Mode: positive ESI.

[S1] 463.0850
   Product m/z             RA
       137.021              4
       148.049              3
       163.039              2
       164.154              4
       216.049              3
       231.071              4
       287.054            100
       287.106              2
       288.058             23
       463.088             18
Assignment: Composition C21H19O12+; not identified further. Class: Flavonoids. Retention 266 s.
Annotated peaks: 463.088 precursor | 287.054 C15H11O6+
Structure candidates, most likely first: O=C(O)C1OC(Oc2cc3c(O)cc(O)cc3[o+]c2-c2ccc(O)c(O)c2)C(O)C(O)C1O as [M]+, p=10% | O=C(O)C1OC(Oc2cc(O)c3cc(O)c(-c4ccc(O)c(O)c4)[o+]c3c2)C(O)C(O)C1O as [M]+, p=5% | Luteolin 7-glucuronide, O=C(O)C1OC(Oc2cc(O)c3c(=O)cc(-c4ccc(O)c(O)c4)oc3c2)C(O)C(O)C1O as [M+H]+, p=4% | other, p=81%

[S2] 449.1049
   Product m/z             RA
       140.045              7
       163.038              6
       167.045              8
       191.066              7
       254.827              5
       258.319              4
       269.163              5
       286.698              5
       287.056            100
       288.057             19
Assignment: Composition C21H21O11+; not identified further. Class: Flavonoids. Retention 248 s.
Annotated peaks: 287.056 C15H11O6+ | 163.038 C9H7O3+

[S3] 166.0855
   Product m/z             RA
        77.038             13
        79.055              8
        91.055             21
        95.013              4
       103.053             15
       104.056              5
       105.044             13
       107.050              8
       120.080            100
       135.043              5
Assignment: Formula C9H11NO2, ion [M+H]+. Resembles Phenylalanine (NC(Cc1ccccc1)C(=O)O) but not peak for peak; possibly an isomer. (Organic acids and derivatives > Carboxylic acids and derivatives). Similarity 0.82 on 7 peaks. Retention 171 s.
Annotated peaks: 120.080 C8H10N+ loss of CH2O2 | 107.050 C7H7O+ loss of C2H5NO | 103.053 C8H7+ loss of CH5NO2 | 79.055 C6H7+ loss of C3H5NO2 | 77.038 C6H5+ loss of C3H7NO2

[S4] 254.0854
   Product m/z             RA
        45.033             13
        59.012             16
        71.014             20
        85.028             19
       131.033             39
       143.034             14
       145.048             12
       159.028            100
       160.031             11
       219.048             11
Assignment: Likely formula C8H12O8 ([M+NH4]+, ion C8H16NO8+). Retention 132 s.
Annotated peaks: 219.048 C8H11O7+ loss of H2O + NH3 | 159.028 C6H7O5+ loss of C2H9NO3 | 145.048 C6H9O4+ | 143.034 C6H7O4+ | 131.033 C5H7O4+ | 85.028 C4H5O2+ | 71.014 C3H3O2+ | 59.012 C2H3O2+ | 45.033 C2H5O+
Structure candidates for C8H12O8 [M+NH4]+, most likely first: COC(=O)C(O)C(O)(CC(=O)O)C(=O)OC, p=11% | COC(=O)C1OC(O)C(O)OC1C(=O)OC (in silico), p=4% | other, p=85%

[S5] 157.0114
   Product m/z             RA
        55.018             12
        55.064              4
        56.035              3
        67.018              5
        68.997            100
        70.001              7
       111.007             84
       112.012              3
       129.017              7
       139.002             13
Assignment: Likely formula C6H4O5 ([M+H]+, ion C6H5O5+). Retention 132 s.
Annotated peaks: 129.017 C5H5O4+ loss of CO | 111.007 C5H3O3+ loss of CH2O2 | 68.997 C3HO2+ loss of C3H4O3 | 67.018 C4H3O+ loss of C2H2O4 | 55.018 C3H3O+
Structure candidates for C6H4O5 [M+H]+, most likely first: 4-hydroxy-6-oxopyran-2-carboxylic acid, O=C(O)c1cc(O)cc(=O)o1, p=9% | 2-hydroxy-6-oxopyran-4-carboxylic acid, O=C(O)c1cc(O)oc(=O)c1, p=9% | 4-hydroxy-6-oxopyran-3-carboxylic acid, O=C(O)c1coc(=O)cc1O, p=6% | other, p=76%

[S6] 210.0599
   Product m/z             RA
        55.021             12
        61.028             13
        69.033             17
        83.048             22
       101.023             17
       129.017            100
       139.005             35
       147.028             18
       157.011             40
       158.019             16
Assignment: Composition C6H12NO7+; not identified further. Retention 86 s.
Annotated peaks: 147.028 C5H7O5+ loss of CH5NO2 | 129.017 C5H5O4+ loss of CH7NO3 | 101.023 C4H5O3+ | 69.033 C4H5O+ | 61.028 C2H5O2+
Structure candidates for C6H8O7 [M+NH4]+, most likely first: Citric acid, O=C(O)CC(O)(CC(=O)O)C(=O)O, p=35% | other, p=65%

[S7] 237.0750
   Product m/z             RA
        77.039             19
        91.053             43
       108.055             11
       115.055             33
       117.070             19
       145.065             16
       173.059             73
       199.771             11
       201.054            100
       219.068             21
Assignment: Likely formula C12H12O5 ([M+H]+, ion C12H13O5+). Retention 252 s.
Annotated peaks: 201.054 C12H9O3+ loss of 2 H2O | 173.059 C11H9O2+ loss of CH2O2 + H2O | 145.065 C10H9O+ loss of C2H4O4 | 117.070 C9H9+ | 115.055 C9H7+ | 91.053 C7H7+ | 77.039 C6H5+

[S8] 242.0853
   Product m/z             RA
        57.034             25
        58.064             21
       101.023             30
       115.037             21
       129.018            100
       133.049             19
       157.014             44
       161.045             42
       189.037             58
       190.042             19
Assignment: Composition C7H16NO8+; not identified further. Retention 83 s.
Annotated peaks: 161.045 C6H9O5+ loss of CH7NO3 | 133.049 C5H9O4+ | 129.018 C5H5O4+ | 101.023 C4H5O3+ | 57.034 C3H5O+

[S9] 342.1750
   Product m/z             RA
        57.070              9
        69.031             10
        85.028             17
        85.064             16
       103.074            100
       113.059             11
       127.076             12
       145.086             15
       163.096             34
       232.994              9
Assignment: Likely formula C13H24O9 ([M+NH4]+, ion C13H28NO9+). Class: Fatty Acyls. Retention 273 s.
Annotated peaks: 163.096 C7H15O4+ | 145.086 C7H13O3+ | 127.076 C7H11O2+ | 113.059 C6H9O2+ | 103.074 C5H11O2+ | 85.064 C5H9O+ | 85.028 C4H5O2+ | 57.070 C4H9+

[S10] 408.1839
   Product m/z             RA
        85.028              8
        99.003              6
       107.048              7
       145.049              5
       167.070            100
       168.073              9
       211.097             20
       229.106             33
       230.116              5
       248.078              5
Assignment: Likely formula C17H26O10 ([M+NH4]+, ion C17H30NO10+). Retention 259 s.
Annotated peaks: 230.116 C14H16NO2+ | 229.106 C11H17O5+ | 211.097 C11H15O4+ | 167.070 C9H11O3+ | 145.049 C6H9O4+ | 107.048 C7H7O+ | 85.028 C4H5O2+
Structure candidates for C17H26O10 [M+NH4]+, most likely first: COc1cc(CC(O)CO)cc(OC)c1OC1OC(CO)C(O)C(O)C1O, p=52% | Todatriol glucoside, COc1cc(CC(O)COC2OC(CO)C(O)C(O)C2O)cc(O)c1OC, p=10% | COc1cc(CC(O)COC2OC(CO)C(O)C(O)C2O)cc(OC)c1O, p=6% | other, p=32%

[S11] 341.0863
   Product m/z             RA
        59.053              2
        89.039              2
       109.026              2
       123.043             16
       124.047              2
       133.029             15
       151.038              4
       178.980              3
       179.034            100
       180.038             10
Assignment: [M+H]+ of Esculin (C15H16O9); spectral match. O=c1ccc2cc(OC3OC(CO)C(O)C(O)C3O)c(O)cc2o1 Alternative with the same formula: Cichoriin (O=c1ccc2cc(O)c(OC3OC(CO)C(O)C(O)C3O)cc2o1). Class: Phenylpropanoids and polyketides > Coumarins and derivatives. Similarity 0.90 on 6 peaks. Retention 257 s.
Annotated peaks: 179.034 C9H7O4+ | 151.038 C8H7O3+ | 133.029 C8H5O2+ | 123.043 C7H7O2+

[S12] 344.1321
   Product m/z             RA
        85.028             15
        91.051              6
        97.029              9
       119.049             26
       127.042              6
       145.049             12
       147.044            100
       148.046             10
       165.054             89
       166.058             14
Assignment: Likely formula C15H18O8 ([M+NH4]+, ion C15H22NO8+). Class: Organooxygen compounds. Retention 292 s.
Annotated peaks: 165.054 C9H9O3+ | 147.044 C9H7O2+ | 145.049 C6H9O4+ | 119.049 C8H7O+ | 97.029 C5H5O2+ | 85.028 C4H5O2+
Structure candidates for C15H18O8 [M+NH4]+, most likely first: O=C(O)C=Cc1ccc(OC2OC(CO)C(O)C(O)C2O)cc1, p=30% | Coumaroyl Hexoside, O=C(C=Cc1ccc(O)cc1)OC1OC(CO)C(O)C(O)C1O, p=8% | O=C(O)C=Cc1ccccc1OC1OC(CO)C(O)C(O)C1O, p=5% | other, p=57%

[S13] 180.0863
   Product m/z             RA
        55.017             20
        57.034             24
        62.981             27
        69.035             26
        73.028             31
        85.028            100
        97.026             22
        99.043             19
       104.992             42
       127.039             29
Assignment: Composition C6H14NO5+; not identified further. Retention 78 s.
Annotated peaks: 127.039 C6H7O3+ loss of 2 H2O + NH3 | 99.043 C5H7O2+ loss of CH7NO3 | 85.028 C4H5O2+ loss of C2H9NO3 | 73.028 C3H5O2+ | 55.017 C3H3O+

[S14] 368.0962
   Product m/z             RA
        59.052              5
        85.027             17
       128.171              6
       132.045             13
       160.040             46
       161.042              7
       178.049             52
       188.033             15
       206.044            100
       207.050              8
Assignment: Likely formula C16H17NO9 ([M+H]+, ion C16H18NO9+). Retention 228 s.
Annotated peaks: 206.044 C10H8NO4+ | 188.033 C10H6NO3+ | 178.049 C9H8NO3+ | 132.045 C8H6NO+
Structure candidates for C16H17NO9 [M+H]+, most likely first: Xanthurenate-8-O-glucoside, O=C(O)c1cc(O)c2cccc(OC3OC(CO)C(O)C(O)C3O)c2n1, p=16% | other, p=84%

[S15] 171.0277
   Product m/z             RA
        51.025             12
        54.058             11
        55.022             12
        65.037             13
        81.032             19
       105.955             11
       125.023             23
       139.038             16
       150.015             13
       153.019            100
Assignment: Likely formula C7H6O5 ([M+H]+, ion C7H7O5+). Retention 193 s.
Annotated peaks: 153.019 C7H5O4+ loss of H2O | 125.023 C6H5O3+ loss of CH2O2 | 81.032 C5H5O+ loss of C2H2O4
Structure candidates for C7H6O5 [M+H]+, most likely first: Gallic acid, O=C(O)c1cc(O)c(O)c(O)c1, p=13% | 5-hydroxy-2-methyl-4-oxopyran-3-carboxylic acid, Cc1occ(O)c(=O)c1C(=O)O, p=9% | Phloroglucinol carboxylic acid, O=C(O)c1c(O)cc(O)cc1O, p=4% | other, p=74%

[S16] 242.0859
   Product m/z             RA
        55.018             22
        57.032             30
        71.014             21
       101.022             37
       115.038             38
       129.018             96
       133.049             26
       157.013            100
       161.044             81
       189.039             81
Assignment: Likely formula C7H12O8 ([M+NH4]+, ion C7H16NO8+). Retention 108 s.
Annotated peaks: 189.039 C7H9O6+ loss of 2 H2O + NH3 | 161.044 C6H9O5+ loss of CH7NO3 | 157.013 C6H5O5+ loss of CH11NO3 | 133.049 C5H9O4+ | 129.018 C5H5O4+ | 115.038 C5H7O3+ | 71.014 C3H3O2+ | 55.018 C3H3O+

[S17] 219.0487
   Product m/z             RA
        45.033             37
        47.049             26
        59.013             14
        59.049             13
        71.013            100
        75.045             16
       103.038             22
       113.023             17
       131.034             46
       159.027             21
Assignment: Likely formula C8H10O7 ([M+H]+, ion C8H11O7+). Retention 133 s.
Annotated peaks: 159.027 C6H7O5+ loss of C2H4O2 | 131.034 C5H7O4+ loss of C3H4O3 | 113.023 C5H5O3+ | 103.038 C4H7O3+ | 71.013 C3H3O2+ | 59.049 C3H7O+ | 59.013 C2H3O2+ | 47.049 C2H7O+ | 45.033 C2H5O+
Structure candidates for C8H10O7 [M+H]+, most likely first: dimethyl (2S,3S)-3-hydroxy-5-oxooxolane-2,3-dicarboxylate, COC(=O)C1OC(=O)CC1(O)C(=O)OC (in silico), p=7% | COC(=O)C(O)C1OC(=O)C(OC)=C1O (in silico), p=3% | other, p=90%

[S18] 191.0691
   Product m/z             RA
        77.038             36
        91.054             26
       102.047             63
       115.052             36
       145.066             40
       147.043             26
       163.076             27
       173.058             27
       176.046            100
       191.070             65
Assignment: Likely formula C11H10O3 ([M+H]+, ion C11H11O3+). Retention 260 s.
Annotated peaks: 191.070 precursor | 176.046 C10H8O3+• | 163.076 C10H11O2+ loss of CO | 147.043 C9H7O2+ loss of C2H4O | 102.047 C8H6+• | 91.054 C7H7+ | 77.038 C6H5+

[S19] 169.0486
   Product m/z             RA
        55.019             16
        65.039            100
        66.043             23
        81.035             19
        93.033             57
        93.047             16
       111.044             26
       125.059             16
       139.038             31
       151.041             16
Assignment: Composition C8H9O4+; not identified further. Possibly formed in the source. Retention 206 s.
Annotated peaks: 139.038 C7H7O3+ loss of CH2O | 125.059 C7H9O2+ loss of CO2 | 111.044 C6H7O2+ loss of C2H2O2 | 93.033 C6H5O+ loss of C2H4O3 | 65.039 C5H5+ | 55.019 C3H3O+

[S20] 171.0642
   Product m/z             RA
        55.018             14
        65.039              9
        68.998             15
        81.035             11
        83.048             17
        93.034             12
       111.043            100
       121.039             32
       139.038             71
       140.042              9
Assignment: Likely formula C8H10O4 ([M+H]+, ion C8H11O4+). Class: Phenols. Retention 199 s.
Annotated peaks: 139.038 C7H7O3+ loss of CH4O | 111.043 C6H7O2+ loss of C2H4O2 | 93.034 C6H5O+ loss of C2H6O3 | 83.048 C5H7O+ loss of C3H4O3 | 65.039 C5H5+ | 55.018 C3H3O+

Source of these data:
Species: Nepenthes x ventrata
Instrument: Bruker Daltonics maXis series
Study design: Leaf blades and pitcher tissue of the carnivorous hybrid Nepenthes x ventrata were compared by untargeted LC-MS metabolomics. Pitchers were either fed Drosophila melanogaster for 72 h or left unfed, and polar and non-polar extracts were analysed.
Material: leaf blade
Treatment: untreated (no prey)
Time: 72 h
Method: concentrated injection, positive mode
Extract: polar (methanol buffer)
Dataset: MetaboLights MTBLS1783 - GNPS Metabolomics Analysis Reveals Tissue-Specific Metabolite Compositions in Leaf Blade and Traps of Carnivorous Nepenthes Plants.
Tags: GNPS Metabolomics MetaboLights
